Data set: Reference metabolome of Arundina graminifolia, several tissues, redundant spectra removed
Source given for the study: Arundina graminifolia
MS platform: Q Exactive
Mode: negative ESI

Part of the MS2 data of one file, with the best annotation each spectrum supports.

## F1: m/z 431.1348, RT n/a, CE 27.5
<10%: 68.998 [C3HO2-],71.014 [C3H3O2-],73.029,89.024,101.025,210.032,212.044,225.056 [C14H9O3-],239.035,253.051 [C15H9O4-],255.062,268.074,270.085. 10-50%: 59.014 [C2H3O2-],99.009 [C4H3O3-],211.040 [C13H7O3-]. >50%: 254.058 [C15H10O4-•],269.082 [C16H13O4-].
Result: Ion C22H23O9-, likely [M-H]- of C22H24O9; structure open. Confidence 1.00.
Possible structures for C22H24O9 [M-H]- (probability): Medicocarpin, COc1ccc2c(c1)OC1c3ccc(OC4OC(CO)C(O)C(O)C4O)cc3OCC21, p=10% | not listed, p=90%

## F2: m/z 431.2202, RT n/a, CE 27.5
<10%: 59.014,96.970 [H2O4P-],146.037,161.061,171.006 [C3H8O6P-],431.219 [precursor]. >50%: 78.959 [O3P-],152.996 [C3H6O5P-].
Result: [M-H]- of LPA 18:3, C21H37O7P. Confidence 0.97.

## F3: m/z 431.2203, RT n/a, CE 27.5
<10%: 96.970 [H2O4P-],171.006 [C3H8O6P-],431.220 [precursor]. 10-50%: 78.959 [O3P-]. >50%: 152.996 [C3H6O5P-].
Result: [M-H]- of LPA 18:3, C21H37O7P. Confidence 0.97.

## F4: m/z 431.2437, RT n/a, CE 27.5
<10%: 146.033,285.207 [C16H29O4-]. 10-50%: 117.035 [C8H5O-],119.050 [C8H7O-],163.040 [C9H7O3-],431.243 [precursor]. >50%: 145.029 [C9H5O2-].
Result: Ion C25H35O6-, likely [M-H]- of C25H36O6; structure open. Confidence 0.98.

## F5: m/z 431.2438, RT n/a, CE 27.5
<10%: 121.029,146.033,285.207 [C16H29O4-]. 10-50%: 117.035 [C8H5O-],119.050 [C8H7O-],163.040 [C9H7O3-],431.244 [precursor]. >50%: 145.030 [C9H5O2-].
Result: Ion C25H35O6-, likely [M-H]- of C25H36O6; structure open. Confidence 0.98.

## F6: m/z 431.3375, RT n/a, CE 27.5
<10%: 58.006,59.014 [C2H3O2-],127.113 [C8H15O-],157.123 [C9H17O2-],167.144 [C11H19O-],169.160 [C11H21O-],197.155 [C12H21O2-],213.149 [C12H21O3-],237.186 [C15H25O2-],243.160 [C13H23O4-],253.181,255.196,377.306 [C24H41O3- loss of 3 H2O],411.312,413.327 [C24H45O5- loss of H2O],414.331,429.322. >50%: 431.338 [precursor].
Result: Ion C24H47O6-, likely [M-H]- of C24H48O6; structure open. Class: Fatty Acyls. Confidence 0.98.
Possible structures for C24H48O6 [M-H]- (probability): CCCCCCCC(O)C(O)CCC(O)C(O)CCCCCCCCCCC(=O)O (in silico), p=12% | not listed, p=88%

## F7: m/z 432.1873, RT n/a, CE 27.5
<10%: 71.014,89.024. 10-50%: 59.014 [C2H3O2-]. >50%: 61.988.
Result: Ion formula probably C19H30NO10-. Confidence 0.78.

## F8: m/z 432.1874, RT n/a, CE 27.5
<10%: 271.061. >50%: 59.014 [C2H3O2-],61.988.
Result: Ion formula probably C19H30NO10-. Confidence 0.78.

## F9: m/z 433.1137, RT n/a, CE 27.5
<10%: 71.014 [C3H3O2-],87.009 [C3H3O3-],97.030 [C5H5O2-],123.045 [C7H7O2-],133.029 [C8H5O2-],153.019 [C7H5O4-],185.060 [C12H9O2-],203.071,209.061 [C14H9O2-],254.054,433.114 [precursor]. 10-50%: 59.014 [C2H3O2-],137.024 [C7H5O3-],165.019 [C8H5O4-],273.077 [C15H13O5-]. >50%: 164.012,253.051 [C15H9O4-],271.061 [C15H11O5-].
Result: Ion C21H21O10-, likely [M-H]- of C21H22O10; structure open. Confidence 1.00.
Possible structures for C21H22O10 [M-H]- (probability): OCC1OC(OC2=Cc3c(O)cc(O)cc3OC2c2ccc(O)cc2)C(O)C(O)C1O, p=10% | OCC1OC2OC3C(c4ccc(O)cc4)Oc4cc(O)cc(O)c4C3OC2C(O)C1O (in silico), p=6% | not listed, p=84%

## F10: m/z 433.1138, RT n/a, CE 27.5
<10%: 71.014 [C3H3O2-],123.045 [C7H7O2-],133.030 [C8H5O2-],185.061 [C12H9O2-],203.071 [C12H11O3-],209.061 [C14H9O2-],225.055 [C14H9O3-],228.043,254.054,272.064,273.077 [C15H13O5-],433.115 [precursor]. 10-50%: 59.014 [C2H3O2-],137.024 [C7H5O3-],165.019 [C8H5O4-]. >50%: 164.012,253.051 [C15H9O4-],271.061 [C15H11O5-].
Result: Ion C21H21O10-, likely [M-H]- of C21H22O10; structure open. Confidence 1.00.
Possible structures for C21H22O10 [M-H]- (probability): OCC1OC(OC2=Cc3c(O)cc(O)cc3OC2c2ccc(O)cc2)C(O)C(O)C1O, p=10% | OCC1OC2OC3C(c4ccc(O)cc4)Oc4cc(O)cc(O)c4C3OC2C(O)C1O (in silico), p=6% | not listed, p=84%

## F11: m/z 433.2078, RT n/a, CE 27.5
<10%: 101.024. >50%: 59.014 [C2H3O2-].
Result: Ion formula C20H33O10-; adduct and structure open. Confidence 1.00.

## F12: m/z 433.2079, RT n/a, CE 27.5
<10%: 61.988,65.003,71.014 [C3H3O2-],73.030,83.014,85.030,89.024,93.035,101.024 [C4H5O3-],107.014,113.025,177.019,272.064,313.070. 10-50%: 119.050 [C8H7O-],151.004,271.061. >50%: 59.014 [C2H3O2-].
Result: Ion formula C20H33O10-; adduct and structure open. Confidence 0.94.

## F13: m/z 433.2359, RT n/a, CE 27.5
<10%: 96.970 [H2O4P-],171.006 [C3H8O6P-],265.217,433.236 [precursor]. >50%: 78.959 [O3P-],152.996 [C3H6O5P-].
Result: Ion C21H38O7P-, likely [M-H]- of C21H39O7P; structure open. Class: Glycerophospholipids. Confidence 1.00.

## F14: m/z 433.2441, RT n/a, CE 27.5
<10%: 57.034,71.014 [C3H3O2-],73.030,85.030,89.024 [C3H5O3-],99.009,99.045,101.024 [C4H5O3-],113.024 [C5H5O3-],119.035 [C4H7O4-],161.046 [C6H9O5-],241.051,256.074,271.097. 10-50%: 373.223 [C19H33O7- loss of C2H4O2]. >50%: 59.014 [C2H3O2-].
Result: Ion formula C21H37O9-; adduct and structure open. Confidence 0.99.

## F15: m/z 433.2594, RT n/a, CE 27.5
<10%: 146.033,269.213,287.223 [C16H31O4-]. 10-50%: 117.035 [C8H5O-],119.050 [C8H7O-],163.040 [C9H7O3-],433.260 [precursor]. >50%: 145.030 [C9H5O2-].
Result: Ion C25H37O6-, likely [M-H]- of C25H38O6; structure open. Confidence 0.99.
Possible structures for C25H38O6 [M-H]- (probability): O=C(O)CCCCCCCC(O)CCCCCCCOC(=O)C=Cc1ccc(O)cc1 (in silico), p=4% | O=C(O)CCCCCCCCC(O)CCCCCCOC(=O)C=Cc1ccc(O)cc1 (in silico), p=4% | O=C(O)CCCCCCCCC(CCCCCCO)OC(=O)C=Cc1ccc(O)cc1 (in silico), p=3% | not listed, p=89%

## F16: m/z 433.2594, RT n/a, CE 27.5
<10%: 146.033,287.223 [C16H31O4-]. 10-50%: 117.035 [C8H5O-],119.050 [C8H7O-],163.040 [C9H7O3-],433.259 [precursor]. >50%: 145.030 [C9H5O2-].
Result: Ion C25H37O6-, likely [M-H]- of C25H38O6; structure open. Confidence 0.99.
Possible structures for C25H38O6 [M-H]- (probability): O=C(O)CCCCCCCC(O)CCCCCCCOC(=O)C=Cc1ccc(O)cc1 (in silico), p=4% | O=C(O)CCCCCCCCC(O)CCCCCCOC(=O)C=Cc1ccc(O)cc1 (in silico), p=4% | O=C(O)CCCCCCCCC(CCCCCCO)OC(=O)C=Cc1ccc(O)cc1 (in silico), p=3% | not listed, p=89%

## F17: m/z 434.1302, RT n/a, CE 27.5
<10%: 65.003,71.014 [C3H3O2-],81.035,89.024 [C3H5O3-],93.035 [C6H5O-],101.024 [C4H5O3-],107.014,123.045 [C7H7O2-],125.024 [C6H5O3-],209.082 [C11H13O4-],229.087 [C14H13O3-],273.041,273.076,393.177. 10-50%: 59.014 [C2H3O2-],151.004,341.051. >50%: 61.988.
Result: Formula only (level 4): ion C17H24NO12-; adduct uncertain.

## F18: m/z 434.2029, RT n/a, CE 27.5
<10%: 60.017,73.029,85.030,89.025 [C3H5O3-],101.024 [C4H5O3-],125.024 [C6H5O3-],137.024,237.077 [C12H13O5-],314.075,434.209 [precursor]. 10-50%: 59.014 [C2H3O2-],71.014 [C3H3O2-]. >50%: 61.988.
Result: The ion is best explained as C19H32NO10-.

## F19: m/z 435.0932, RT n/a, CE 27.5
<10%: 59.014 [C2H3O2-],125.024 [C6H5O3-],135.046 [C8H7O2-],157.066 [C11H9O-],159.045 [C10H7O2-],173.061 [C11H9O2-],185.061 [C12H9O2-],199.040 [C12H7O3-],202.060,230.054. 10-50%: 97.029 [C5H5O2-],137.024 [C7H5O3-],149.024 [C8H5O3-],255.066 [C15H11O4-],273.041 [C14H9O6-],273.077 [C15H13O5-]. >50%: 201.056 [C12H9O3-],229.051 [C13H9O4-].
Result: Ion C20H19O11-, likely [M-H]- of C20H20O11; structure open. Confidence 0.97.

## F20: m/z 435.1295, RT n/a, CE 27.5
<10%: 59.014,165.019 [C8H5O4-],171.045 [C11H7O2-],189.056 [C11H9O3-],211.076 [C14H11O2-],274.080. 10-50%: 93.034 [C6H5O-],97.030 [C5H5O2-],125.025 [C6H5O3-],135.045 [C8H7O2-],149.024,187.076 [C12H11O2-],205.087 [C12H13O3-],229.087,255.066 [C15H11O4-],435.129 [precursor]. >50%: 137.024 [C7H5O3-],273.077 [C15H13O5-].
Result: [M-H]- of C21H24O10; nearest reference c1cc(C2Oc3cc(OC4OC(CO)C(O)C(O)C4O)cc(O)c3CC2O)ccc1O, or a close isomer.

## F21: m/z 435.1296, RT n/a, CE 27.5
<10%: 93.035 [C6H5O- (*c1ccc(O)cc1)],97.030 [C5H5O2-],99.045 [C5H7O2-],119.050 [C8H7O- (*CCc1ccc(O)cc1)],165.056 [C9H9O3-],179.035 [C9H7O4-],273.077 [C15H13O5- (*c1c(O)cc(O)c(C(=O)CCc2ccc(O)cc2)c1O)],316.090,435.129 [precursor]. 10-50%: 81.035 [C5H5O-],95.050 [C6H7O-],123.045 [C7H7O2-],125.024 [C6H5O3-],137.061 [C8H9O2-],167.035 [C8H7O4-],209.045 [C10H9O5-],345.098 [C18H17O7- loss of C3H6O3]. >50%: 315.087 [C17H15O6-].
Result: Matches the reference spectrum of Nothofagin. Formula C21H24O10, ion [M-H]-, structure c1(C2OC(CO)C(O)C(O)C2O)c(O)cc(O)c(C(=O)CCc2ccc(O)cc2)c1O.

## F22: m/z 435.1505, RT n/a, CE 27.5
<10%: 57.034,61.988,71.014,73.030,85.029,99.045,101.025,113.024 [C5H5O3-],128.080,143.035,172.070,435.150 [precursor]. 10-50%: 59.014 [C2H3O2-]. >50%: 127.076 [C7H11O2-],171.066 [C8H11O4-].
Result: Ion C18H27O12-, likely [M-H]- of C18H28O12; structure open. Confidence 0.96.

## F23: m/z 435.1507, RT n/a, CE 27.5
<10%: 57.034,71.014 [C3H3O2-],85.030,101.024,113.024,128.080,172.070,435.151 [precursor]. 10-50%: 59.014 [C2H3O2-]. >50%: 127.077 [C7H11O2-],171.066 [C8H11O4-].
Result: Ion formula C18H27O12-; adduct and structure open. Confidence 0.98.

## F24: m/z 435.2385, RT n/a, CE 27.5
<10%: 67.019 [C4H3O-],69.975,72.993 [C2HO3-],83.014 [C4H3O2-],112.988 [C4HO4-],158.018,267.233 [C17H31O2-],278.221. 10-50%: 59.014 [C2H3O2-],71.014 [C3H3O2-],129.019 [C5H5O4-],175.025 [C6H7O6-]. >50%: 85.030 [C4H5O2-],87.009 [C3H3O3-],115.004 [C4H3O4-],157.014 [C6H5O5-],277.217 [C18H29O2-],435.239 [precursor].
Result: Ion formula C24H35O7-; adduct and structure open. Class: Fatty Acyls. Confidence 0.94.

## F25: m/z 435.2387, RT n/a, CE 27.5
<10%: 57.035 [C3H5O-],78.959,113.024 [C5H5O3-],127.004 [C5H3O4-],129.019 [C5H5O4-],278.221. 10-50%: 55.019 [C3H3O-],59.014 [C2H3O2-],71.014 [C3H3O2-],85.030 [C4H5O2-],87.009 [C3H3O3-],152.996,157.014 [C6H5O5-]. >50%: 83.014 [C4H3O2-],115.004 [C4H3O4-],175.025 [C6H7O6-],277.217 [C18H29O2-],435.239 [precursor].
Result: Ion formula C24H35O7-; adduct and structure open. Class: Fatty Acyls. Confidence 0.94.

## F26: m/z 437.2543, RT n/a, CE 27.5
<10%: 57.034,67.019,72.993,83.014,112.988,129.020 [C5H5O4-]. 10-50%: 59.014 [C2H3O2-],71.014 [C3H3O2-],85.030 [C4H5O2-],115.004 [C4H3O4-],175.025 [C6H7O6-],280.236,437.254 [precursor]. >50%: 87.009 [C3H3O3-],157.014 [C6H5O5-],279.233 [C18H31O2-].
Result: Ion formula C24H37O7-; adduct and structure open. Class: Fatty Acyls. Confidence 0.96.

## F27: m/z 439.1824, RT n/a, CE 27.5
<10%: 165.055 [C9H9O3-],439.177. 10-50%: 59.014 [C2H3O2-],61.988,73.030 [C3H5O2-],85.030 [C4H5O2-],88.988 [C2HO4-],101.025 [C4H5O3-],113.025 [C5H5O3-],117.056 [C5H9O3-],150.032 [C8H6O3-•],161.046 [C6H9O5-],195.066 [C10H11O4-],253.050,261.098 [C11H17O7-],293.160. >50%: 71.014 [C3H3O2-],89.024 [C3H5O3-].
Result: Ion formula C18H31O12-; adduct and structure open. Confidence 0.98.

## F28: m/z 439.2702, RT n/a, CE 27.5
<10%: 71.014,278.220. >50%: 277.217 [C18H29O2-].
Result: Ion C24H39O7-, likely [M-H]- of C24H40O7; structure open. Confidence 0.95.

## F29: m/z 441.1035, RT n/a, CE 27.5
<10%: 55.019 [C3H3O-],67.019 [C4H3O-],71.014 [C3H3O2-],99.045,127.040 [C6H7O3-],187.025 [C7H7O6-]. 10-50%: 57.034 [C3H5O-],59.014 [C2H3O2-],83.014 [C4H3O2-],129.019 [C5H5O4-],134.037 [C8H6O2-•],160.017,175.040 [C10H7O3-],193.050 [C10H9O4-],205.035 [C7H9O7-],265.057 [C9H13O9-]. >50%: 85.029 [C4H5O2-],111.009 [C5H3O3-].
Result: Ion C19H21O12-, likely [M-H]- of C19H22O12; structure open. Confidence 1.00.
